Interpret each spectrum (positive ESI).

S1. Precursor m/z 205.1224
peakList = [(57.0706,97,"C4H9+ (C9H8O2 lost)"),(95.0860,75,"C7H11+ (C6H6O2 lost)"),(113.9641,163),(121.1014,43,"C9H13+ (C4H4O2 lost)"),(123.0807,576,"C8H11O+ (C5H6O lost)"),(131.0859,49,"C10H11+ (C3H6O2 lost)"),(131.9744,110),(133.1012,36,"C10H13+ (C3H4O2 lost)"),(135.1169,41,"C10H15+ (C3H2O2 lost)"),(145.1010,96,"C11H13+ (C2H4O2 lost)"),(147.0806,45,"C10H11O+ (C3H6O lost)"),(149.0597,65,"C9H9O2+ (C4H8 lost)"),(159.1169,170,"C12H15+ (CH2O2 lost)"),(161.0962,64,"C11H13O+ (C2H4O lost)"),(163.1118,161,"C11H15O+ (C2H2O lost)"),(177.1276,42,"C12H17O+ (CO lost)"),(187.1113,114),(205.1223,999,"C13H17O2+ (precursor)")]
Interpretation: Composition C13H17O2+; not identified further. Eluted at 538 s.

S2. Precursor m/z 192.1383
peakList = [(60.8985,20),(72.0449,38),(100.0760,78,"C5H10NO+ (C7H8 lost)"),(109.0651,26),(109.9032,62),(113.9639,32),(119.0494,999,"C8H7O+ (C4H11N lost)"),(136.1204,28),(140.9826,25),(145.9243,29),(146.1039,30),(168.9387,104),(174.1000,35),(192.1381,576,"C12H18NO+ (precursor)")]
Interpretation: Composition C12H18NO+; not identified further. Eluted at 522 s.

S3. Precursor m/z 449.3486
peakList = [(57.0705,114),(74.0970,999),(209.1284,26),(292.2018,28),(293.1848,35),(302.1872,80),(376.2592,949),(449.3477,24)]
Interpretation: Unassigned. Eluted at 538 s.

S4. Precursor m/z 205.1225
peakList = [(95.0497,73,"C6H7O+ (C7H10O lost)"),(105.0702,88,"C8H9+ (C5H8O2 lost)"),(107.0860,154,"C8H11+ (C5H6O2 lost)"),(113.0598,50,"C6H9O2+ (C7H8 lost)"),(113.9639,187),(119.0859,142,"C9H11+ (C4H6O2 lost)"),(121.1011,62,"C9H13+ (C4H4O2 lost)"),(131.0854,110,"C10H11+ (C3H6O2 lost)"),(131.9746,140),(135.0810,49,"C9H11O+ (C4H6O lost)"),(135.1166,66,"C10H15+ (C3H2O2 lost)"),(145.1012,130,"C11H13+ (C2H4O2 lost)"),(149.0960,50,"C10H13O+ (C3H4O lost)"),(159.1168,324,"C12H15+ (CH2O2 lost)"),(163.1122,116,"C11H15O+ (C2H2O lost)"),(177.1278,65,"C12H17O+ (CO lost)"),(187.1117,181,"C13H15O+ (H2O lost)"),(205.1222,999,"C13H17O2+ (precursor)")]
Interpretation: Composition C13H17O2+; not identified further. Eluted at 521 s.

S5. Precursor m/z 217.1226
peakList = [(69.0705,89,"C5H9+ (C9H8O2 lost)"),(81.0704,99,"C6H9+ (C8H8O2 lost)"),(95.0861,393,"C7H11+ (C7H6O2 lost)"),(105.0703,269,"C8H9+ (C6H8O2 lost)"),(117.0697,100,"C9H9+ (C5H8O2 lost)"),(119.0864,164,"C9H11+ (C5H6O2 lost)"),(129.0696,103,"C10H9+ (C4H8O2 lost)"),(131.0857,482,"C10H11+ (C4H6O2 lost)"),(143.0855,190,"C11H11+ (C3H6O2 lost)"),(145.1009,177,"C11H13+ (C3H4O2 lost)"),(156.0931,110,"C12H12+•"),(157.1010,149,"C12H13+ (C2H4O2 lost)"),(158.1087,94,"C12H14+•"),(171.1169,379,"C13H15+ (CH2O2 lost)"),(173.1324,142,"C13H17+ (CO2 lost)"),(175.0748,102),(199.1118,120,"C14H15O+ (H2O lost)"),(217.1229,999,"C14H17O2+ (precursor)")]
Interpretation: Composition C14H17O2+; not identified further. Eluted at 535 s.

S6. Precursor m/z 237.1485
peakList = [(57.0706,300,"C4H9+ (C10H12O3 lost)"),(85.0653,175,"C5H9O+ (C9H12O2 lost)"),(95.0858,96,"C7H11+ (C7H10O3 lost)"),(107.0856,103,"C8H11+ (C6H10O3 lost)"),(109.0652,315,"C7H9O+ (C7H12O2 lost)"),(121.1012,129,"C9H13+ (C5H8O3 lost)"),(123.0806,90,"C8H11O+ (C6H10O2 lost)"),(135.0804,172,"C9H11O+ (C5H10O2 lost)"),(151.0754,436,"C9H11O2+ (C5H10O lost)"),(165.1279,75,"C11H17O+ (C3H4O2 lost)"),(177.1276,82,"C12H17O+ (C2H4O2 lost)"),(179.1427,85,"C12H19O+ (C2H2O2 lost)"),(181.0853,180),(193.1221,999,"C12H17O2+ (C2H4O lost)"),(213.9223,92),(218.1641,248),(219.1378,130,"C14H19O2+ (H2O lost)"),(237.1470,350,"C14H21O3+ (precursor)")]
Interpretation: Composition C14H21O3+; not identified further. Eluted at 506 s.

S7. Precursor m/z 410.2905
peakList = [(57.0706,145,"C4H9+"),(70.0663,39),(74.0970,999,"C4H12N+"),(102.1008,43),(222.8343,107)]
Interpretation: Composition C23H40NO5+; not identified further. Eluted at 529 s.

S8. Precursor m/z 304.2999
peakList = [(58.0658,379,"C3H8N+"),(91.0547,999,"C7H7+"),(212.2373,426,"C14H30N+ (C7H8 lost)"),(304.2997,998,"C21H38N+ (precursor)")]
Interpretation: Benzododecinium, CCCCCCCCCCCC[N+](C)(C)Cc1ccccc1 or a close isomer (C21H38N, [M]+). Class: Benzene and substituted derivatives. Eluted at 536 s.
Structure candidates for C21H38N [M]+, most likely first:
Benzododecinium, CCCCCCCCCCCC[N+](C)(C)Cc1ccccc1 0.97
something else 0.03

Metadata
Source given for the study: environmental samples
Mass spectrometer: Q Exactive
Method: LC-MS/MS positive mode, Q Exactive
Setting: shipboard incubation experiment
Material: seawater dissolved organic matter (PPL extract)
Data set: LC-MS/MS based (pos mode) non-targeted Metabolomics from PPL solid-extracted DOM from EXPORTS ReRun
Tags: dom, EXPORTS, Marine Metabolomics
